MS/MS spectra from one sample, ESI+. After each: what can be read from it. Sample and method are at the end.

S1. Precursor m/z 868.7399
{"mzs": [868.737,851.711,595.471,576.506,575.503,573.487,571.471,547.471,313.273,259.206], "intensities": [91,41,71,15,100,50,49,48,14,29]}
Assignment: Lipid: TG 52:6 (C55H94O6, [M+NH4]+).
Annotated peaks: 259.206: C18H27O+; 313.273: C19H37O3+; 547.471: C35H63O4+; 571.471: C37H63O4+; 573.487: C37H65O4+; 575.503: C37H67O4+; 595.471: C39H63O4+; 851.711: C55H95O6+ (NH3 lost); 868.737: C55H98NO6+ (precursor)

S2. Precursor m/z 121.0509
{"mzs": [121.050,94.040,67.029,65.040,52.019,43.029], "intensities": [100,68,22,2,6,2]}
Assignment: Putatively Purine (C5H4N4, [M+H]+): c1ncc2nc[nH]c2n1. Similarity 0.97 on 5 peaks.
Annotated peaks: 52.019: C3H2N+ (C2H3N3 lost); 67.029: C3H3N2+ (C2H2N2 lost); 94.040: C4H4N3+ (HCN lost); 121.050: C5H5N4+ (precursor)

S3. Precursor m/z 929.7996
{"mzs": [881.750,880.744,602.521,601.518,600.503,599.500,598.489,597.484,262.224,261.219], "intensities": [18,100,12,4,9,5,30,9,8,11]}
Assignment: No annotation.

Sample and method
Organism or sample type: Homo sapiens
Acquired on: 6545 Q-TOF LC/MS
Study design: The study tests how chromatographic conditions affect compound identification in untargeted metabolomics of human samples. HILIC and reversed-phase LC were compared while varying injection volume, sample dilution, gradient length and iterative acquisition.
Sample metadata: dose: 10 uL injection
Study: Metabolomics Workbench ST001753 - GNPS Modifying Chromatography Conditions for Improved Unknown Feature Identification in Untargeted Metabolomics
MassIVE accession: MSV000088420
